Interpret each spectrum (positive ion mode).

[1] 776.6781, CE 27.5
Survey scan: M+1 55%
+++ (> 50 %) | 67.0551 [C5H7+] / 81.0706 [C6H9+] / 83.0863 [C6H11+] / 95.0862 [C7H11+] / 109.1017 [C8H13+] / 121.1017 / 479.4108 [C30H55O4+]
++ (15–50 %) | 57.0708 [C4H9+] / 69.0707 [C5H9+] / 71.0864 [C5H11+] / 93.0706 [C7H9+] / 97.1018 [C7H13+] / 107.0861 [C8H11+] / 111.1174 [C8H15+] / 123.1173 / 135.1172 / 149.1329 / 477.3952 [C30H53O4+] / 491.4109 [C31H55O4+] / 505.4265 [C32H57O4+] / 533.4579 [C34H61O4+] / 561.4894 [C36H65O4+]
Assignment: Lipid: TG 45:3 (C48H86O6, [M+NH4]+). RT = 1005 s

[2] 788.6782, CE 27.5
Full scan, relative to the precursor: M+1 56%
+++ (> 50 %) | 67.0551 [C5H7+] / 81.0706 [C6H9+] / 95.0862 [C7H11+] / 109.1018 [C8H13+] / 121.1017 / 135.1172 / 493.4267 [C31H57O4+]
++ (15–50 %) | 57.0708 [C4H9+] / 69.0707 [C5H9+] / 71.0864 [C5H11+] / 79.0550 [C6H7+] / 83.0863 [C6H11+] / 93.0706 [C7H9+] / 97.1018 [C7H13+] / 107.0861 [C8H11+] / 123.1173 / 149.1329 / 163.1485 [C12H19+] / 489.3953 [C31H53O4+] / 491.4109 [C31H55O4+] / 515.4111 [C33H55O4+] / 573.4893 [C37H65O4+]
Assignment: Level 3: TG 46:4 | C49H86O6 | [M+NH4]+. RT = 1005 s

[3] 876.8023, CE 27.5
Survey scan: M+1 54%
+++ (> 50 %) | 577.5211 [C37H69O4+] / 603.5364 [C39H71O4+]
++ (15–50 %) | 67.0551 [C5H7+] / 69.0707 [C5H9+] / 71.0864 [C5H11+] / 81.0706 [C6H9+] / 83.0863 [C6H11+] / 95.0862 [C7H11+] / 97.1018 [C7H13+] / 109.1018 [C8H13+] / 121.1017 / 123.1173 / 135.1172 / 265.2533 [C18H33O+]
+ (≤ 15 %) | 85.1019 [C6H13+] / 107.0862 [C8H11+] / 111.1174 [C8H15+] / 137.1328 / 149.1329 / 247.2426 [C18H31+] / 575.5046 [C37H67O4+] / 605.5119
Assignment: [M+NH4]+ of TG 52:2, C55H102O6 (rule-based lipid annotation). RT = 995 s

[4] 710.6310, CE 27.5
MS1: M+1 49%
+++ (> 50 %) | 95.0862 [C7H11+] / 135.1172 / 437.3637 [C27H49O4+] / 465.3951 [C29H53O4+] / 523.4736 [C33H63O4+ (loss of C10H21NO2)]
++ (15–50 %) | 57.0708 [C4H9+] / 67.0551 [C5H7+] / 69.0708 [C5H9+] / 71.0864 [C5H11+] / 81.0707 [C6H9+] / 83.0863 [C6H11+] / 85.1019 [C6H13+] / 93.0706 [C7H9+] / 97.1018 [C7H13+] / 107.0861 [C8H11+] / 109.1017 [C8H13+] / 123.1173 / 211.2061 [C14H27O+] / 411.3480 [C25H47O4+]
+ (≤ 15 %) | 111.1174 [C8H15+] / 137.1328 / 239.2375 [C16H31O+]
Assignment: Lipid: TG 40:1 (C43H80O6, [M+NH4]+). RT = 999 s

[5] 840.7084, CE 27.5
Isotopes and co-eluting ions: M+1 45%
+++ (> 50 %) | 67.0551 [C5H7+] / 81.0706 [C6H9+] / 95.0862 [C7H11+] / 109.1018 [C8H13+] / 121.1017 / 135.1172 / 543.4424 [C35H59O4+] / 545.4580 [C35H61O4+] / 597.4893 [C39H65O4+]
++ (15–50 %) | 69.0707 [C5H9+] / 79.0550 [C6H7+] / 83.0863 [C6H11+] / 93.0706 [C7H9+] / 97.1018 [C7H13+] / 107.0861 [C8H11+] / 119.0860 [C9H11+] / 123.1173 / 133.1016 [C10H13+] / 149.1328 / 161.1328 [C12H17+] / 209.1905 [C14H25O+] / 261.2219 [C18H29O+]
Assignment: triacylglycerol; TG 50:6; C53H90O6; [M+NH4]+. RT = 994 s

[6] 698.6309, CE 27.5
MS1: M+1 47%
+++ (> 50 %) | 57.0708 [C4H9+] / 71.0864 [C5H11+] / 81.0707 [C6H9+] / 85.1019 [C6H13+] / 95.0862 [C7H11+] / 109.1017 [C8H13+] / 425.3635 [C26H49O4+] / 439.3793 [C27H51O4+] / 453.3951 [C28H53O4+] / 481.4264 [C30H57O4+] / 509.4577 [C32H61O4+ (loss of C10H23NO2)]
++ (15–50 %) | 69.0707 [C5H9+] / 83.0863 [C6H11+] / 97.1018 [C7H13+] / 111.1174 [C8H15+] / 123.1173 / 127.1122 [C8H15O+] / 137.1329 / 155.1434 [C10H19O+] / 239.0955 / 411.3479 [C25H47O4+] / 537.4891 [C34H65O4+ (loss of C8H19NO2)]
Assignment: Composition C42H84NO6+; not identified further. RT = 995 s

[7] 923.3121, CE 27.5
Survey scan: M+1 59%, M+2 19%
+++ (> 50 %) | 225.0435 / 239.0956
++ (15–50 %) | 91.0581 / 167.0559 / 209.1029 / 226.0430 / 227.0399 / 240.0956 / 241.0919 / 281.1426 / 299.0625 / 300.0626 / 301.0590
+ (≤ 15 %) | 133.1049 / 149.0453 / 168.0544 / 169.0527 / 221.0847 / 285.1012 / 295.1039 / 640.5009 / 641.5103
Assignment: No annotation. RT = 1003 s

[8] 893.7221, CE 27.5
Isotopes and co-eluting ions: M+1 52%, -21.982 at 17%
+++ (> 50 %) | 893.7226 [precursor]
++ (15–50 %) | 319.2250 [C18H32NaO3+] / 637.4818 [C39H66NaO5+]
+ (≤ 15 %) | 67.0551 [C5H7+] / 69.0707 [C5H9+] / 81.0706 [C6H9+] / 83.0862 [C6H11+] / 95.0862 [C7H11+] / 97.1018 [C7H13+] / 109.1017 [C8H13+] / 121.1017 / 123.1173 / 135.1172 / 293.2094 [C16H30NaO3+] / 317.2095 [C18H30NaO3+] / 575.5050 / 576.5083 / 577.5198 [C35H70NaO4+] / 578.5239 / 604.5399 / 611.4661 [C37H64NaO5+] / 613.4816 [C37H66NaO5+]
Assignment: Tentative composition C55H98NaO7+. RT = 1003 s

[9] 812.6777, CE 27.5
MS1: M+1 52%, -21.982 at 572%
+++ (> 50 %) | 57.0708 [C4H9+] / 71.0863 [C5H11+] / 81.0706 [C6H9+] / 95.0862 [C7H11+] / 467.4107 [C29H55O4+]
++ (15–50 %) | 67.0551 [C5H7+] / 69.0707 [C5H9+] / 83.0862 [C6H11+] / 85.1019 [C6H13+] / 91.0549 [C7H7+] / 93.0705 [C7H9+] / 97.1018 [C7H13+] / 105.0705 [C8H9+] / 107.0861 [C8H11+] / 109.1017 [C8H13+] / 119.0860 [C9H11+] / 121.1016 / 123.1173 / 131.0859 [C10H11+] / 133.1016 [C10H13+] / 135.1172 / 523.4731 [C33H63O4+]
Assignment: Likely formula C51H86O6 ([M+NH4]+, ion C51H90NO6+). Class: Glycerolipids. RT = 997 s

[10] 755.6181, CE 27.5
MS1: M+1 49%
+++ (> 50 %) | 755.6174 [precursor]
++ (15–50 %) | 95.0862 [C7H11+]
+ (≤ 15 %) | 57.0708 [C4H9+] / 67.0551 [C5H7+] / 69.0707 [C5H9+] / 81.0706 [C6H9+] / 83.0863 [C6H11+] / 96.9633 / 97.1018 [C7H13+] / 109.1017 [C8H13+] / 121.1017 / 135.1172 / 451.3791 / 465.3952 / 473.3621 [C28H50NaO4+] / 479.4098 [C28H56NaO4+] / 491.4112 / 501.3926 [C30H54NaO4+] / 507.4414 [C30H60NaO4+] / 533.4573 [C32H62NaO4+] / 555.4393 / 561.4896
Assignment: Tentative composition C46H84NaO6+. RT = 997 s

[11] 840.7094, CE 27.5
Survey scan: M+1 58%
+++ (> 50 %) | 67.0551 [C5H7+] / 81.0706 [C6H9+] / 95.0862 [C7H11+] / 109.1017 [C8H13+] / 121.1017 / 135.1172 / 543.4423 [C35H59O4+] / 545.4579 [C35H61O4+]
++ (15–50 %) | 69.0707 [C5H9+] / 79.0550 [C6H7+] / 83.0863 [C6H11+] / 93.0705 [C7H9+] / 97.1018 [C7H13+] / 107.0861 [C8H11+] / 119.0860 [C9H11+] / 123.1173 / 133.1016 [C10H13+] / 149.1329 / 161.1329 [C12H17+] / 209.1904 [C14H25O+] / 261.2219 [C18H29O+] / 597.4894 [C39H65O4+]
Assignment: Level 3: TG 50:6 | C53H90O6 | [M+NH4]+. RT = 1005 s

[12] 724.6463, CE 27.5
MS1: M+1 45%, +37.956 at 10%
+++ (> 50 %) | 57.0708 [C4H9+] / 81.0707 [C6H9+] / 83.0863 [C6H11+] / 95.0862 [C7H11+] / 109.1018 [C8H13+] / 507.4424 [C32H59O4+]
++ (15–50 %) | 67.0551 [C5H7+] / 69.0707 [C5H9+] / 71.0864 [C5H11+] / 85.1020 [C6H13+] / 97.1018 [C7H13+] / 111.1174 [C8H15+] / 121.1017 / 123.1173 / 425.3637 [C26H49O4+] / 437.3637 [C27H49O4+] / 453.3950 [C28H53O4+] / 465.3954 [C29H53O4+] / 479.4109 [C30H55O4+] / 481.4265 [C30H57O4+] / 509.4582 [C32H61O4+] / 535.4733 [C34H63O4+ (loss of C10H23NO2)]
Assignment: triacylglycerol; TG 41:1; C44H82O6; [M+NH4]+. RT = 994 s

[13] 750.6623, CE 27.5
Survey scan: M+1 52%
+++ (> 50 %) | 81.0707 [C6H9+] / 83.0863 [C6H11+] / 95.0862 [C7H11+] / 97.1018 [C7H13+] / 109.1018 [C8H13+] / 135.1173 / 451.3795 [C28H51O4+] / 479.4109 [C30H55O4+]
++ (15–50 %) | 57.0708 [C4H9+] / 67.0551 [C5H7+] / 69.0707 [C5H9+] / 71.0864 [C5H11+] / 85.1019 [C6H13+] / 111.1174 [C8H15+] / 121.1017 / 123.1173 / 149.1329 / 453.3953 [C28H53O4+] / 465.3952 [C29H53O4+] / 491.4109 [C31H55O4+] / 507.4424 [C32H59O4+] / 533.4581 [C34H61O4+]
Assignment: [M+NH4]+ of TG 43:2, C46H84O6 (rule-based lipid annotation). RT = 999 s

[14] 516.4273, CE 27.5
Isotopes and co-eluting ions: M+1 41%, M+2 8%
+++ (> 50 %) | 57.0708 [C4H9+] / 127.1122 [C8H15O+] / 327.2537 [C19H35O4+ (loss of C10H23NO2)] / 355.2850 [C21H39O4+ (loss of C8H19NO2)]
++ (15–50 %) | 81.0706 [C6H9+] / 95.0862 [C7H11+] / 109.1018 [C8H13+] / 145.1228 [C8H17O2+] / 155.1434 [C10H19O+] / 158.9645
+ (≤ 15 %) | 67.0551 [C5H7+] / 71.0863 [C5H11+] / 85.1018 [C6H13+] / 90.9774 / 96.9630 / 107.9674 / 137.1329 / 143.0164 / 173.1539 [C10H21O2+] / 175.9545 / 205.1801 [C11H25O3+] / 226.9520
Assignment: Likely formula C29H54O6 ([M+NH4]+, ion C29H58NO6+). RT = 998 s

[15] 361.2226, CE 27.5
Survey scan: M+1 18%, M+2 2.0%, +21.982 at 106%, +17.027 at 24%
+++ (> 50 %) | 129.0187 [C5H5O4+]
++ (15–50 %) | 185.0813 [C9H13O4+ (loss of C9H20O3)]
+ (≤ 15 %) | 57.0708 [C4H9+ (piece *CCCC)] / 68.9979 [C3HO2+] / 96.9641 / 139.0029 / 147.0289 / 157.0135 [C6H5O5+] / 164.9208 / 189.0762 / 199.0610 / 245.1391
Assignment: [M+H]+, C18H32O7, CCCCOC(=O)CC(O)(CC(=O)OCCCC)C(=O)OCCCC, Tributyl citrate [level 2]. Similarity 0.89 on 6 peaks. RT = 995 s

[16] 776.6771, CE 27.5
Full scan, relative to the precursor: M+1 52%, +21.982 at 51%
+++ (> 50 %) | 69.0707 [C5H9+] / 81.0706 [C6H9+] / 83.0863 [C6H11+] / 95.0862 [C7H11+] / 109.1018 [C8H13+] / 121.1017 / 135.1173 / 505.4268 [C32H57O4+] / 533.4579 [C34H61O4+]
++ (15–50 %) | 57.0708 [C4H9+] / 67.0551 [C5H7+] / 97.1019 [C7H13+] / 107.0861 [C8H11+] / 111.1174 [C8H15+] / 123.1174 / 137.1329 / 149.1329 / 209.1907 [C14H25O+] / 479.4107 [C30H55O4+] / 491.4107 [C31H55O4+] / 519.4424 [C33H59O4+] / 547.4743 [C35H63O4+]
Assignment: Level 3: TG 45:3 | C48H86O6 | [M+NH4]+. RT = 996 s

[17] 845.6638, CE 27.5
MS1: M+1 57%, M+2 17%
+++ (> 50 %) | 845.6632 [precursor]
++ (15–50 %) | 543.4426 / 565.4243 [C35H58NaO4+] / 567.4399 [C35H60NaO4+] / 619.4712 [C39H64NaO4+]
+ (≤ 15 %) | 67.0551 [C5H7+] / 69.0707 [C5H9+] / 79.0550 [C6H7+] / 81.0707 [C6H9+] / 83.0863 [C6H11+] / 93.0706 [C7H9+] / 93.9630 / 95.0862 [C7H11+] / 97.1019 [C7H13+] / 107.0861 [C8H11+] / 109.1017 [C8H13+] / 121.1017 / 123.1173 / 135.1172 / 209.1904 [C14H25O+] / 545.4580 / 597.4891
Assignment: Likely formula C53H90O6 ([M+Na]+, ion C53H90NaO6+). RT = 997 s

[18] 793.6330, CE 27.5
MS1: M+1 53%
+++ (> 50 %) | 793.6332 [precursor]
+ (≤ 15 %) | 67.0551 [C5H7+] / 69.0707 [C5H9+] / 81.0706 [C6H9+] / 83.0863 [C6H11+] / 93.0705 [C7H9+] / 95.0862 [C7H11+] / 97.1018 [C7H13+] / 109.1017 [C8H13+] / 121.1016 / 135.1172 / 489.3950 / 491.4107 / 493.4264 / 511.3773 [C31H52NaO4+] / 513.3929 [C31H54NaO4+] / 515.4092 [C31H56NaO4+] / 539.4088 [C33H56NaO4+] / 565.4240 [C35H58NaO4+] / 573.4894 / 595.4711 [C37H64NaO4+ (loss of C12H22O2)] / 623.5023 [C39H68NaO4+ (loss of C10H18O2)]
Assignment: Tentative composition C49H86NaO6+. RT = 1002 s

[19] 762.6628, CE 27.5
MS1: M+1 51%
+++ (> 50 %) | 67.0551 [C5H7+] / 81.0706 [C6H9+] / 95.0862 [C7H11+] / 109.1018 [C8H13+] / 135.1172 / 465.3952 [C29H53O4+] / 489.3953 [C31H53O4+] / 575.5049 [C37H67O4+ (loss of C10H21NO2)]
++ (15–50 %) | 57.0708 [C4H9+] / 69.0707 [C5H9+] / 71.0864 [C5H11+] / 79.0550 [C6H7+] / 83.0863 [C6H11+] / 85.1019 [C6H13+] / 93.0706 [C7H9+] / 97.1018 [C7H13+] / 107.0861 [C8H11+] / 121.1017 / 123.1173 / 263.2375 [C18H31O+] / 467.4107 [C29H55O4+] / 517.4265 [C33H57O4+]
Assignment: [M+NH4]+ of TG 44:3, C47H84O6 (rule-based lipid annotation). RT = 1004 s

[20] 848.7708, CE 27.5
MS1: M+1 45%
+++ (> 50 %) | 95.0862 [C7H11+] / 549.4893 [C35H65O4+] / 575.5051 [C37H67O4+]
++ (15–50 %) | 67.0551 [C5H7+] / 69.0707 [C5H9+] / 71.0863 [C5H11+] / 81.0706 [C6H9+] / 83.0863 [C6H11+] / 85.1019 [C6H13+] / 97.1019 [C7H13+] / 109.1018 [C8H13+] / 111.1174 [C8H15+] / 121.1017 / 123.1173 / 135.1172 / 237.2220 [C16H29O+] / 265.2532 [C18H33O+] / 577.5208 [C37H69O4+] / 603.5358
+ (≤ 15 %) | 96.9639 / 137.1328 / 149.1329
Assignment: triacylglycerol; TG 50:2; C53H98O6; [M+NH4]+. RT = 998 s

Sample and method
Organism: Homo sapiens
Instrument: Thermo Q Exactive Orbitrap
This injection: extract: hexane phase (neutral lipids); clinical group: healthy; material: adipose tissue; extraction phase: HEX; chromatography: Reversed phase; Thermo Accucore C18 (150 x 2.1mm,2.6um)
Project: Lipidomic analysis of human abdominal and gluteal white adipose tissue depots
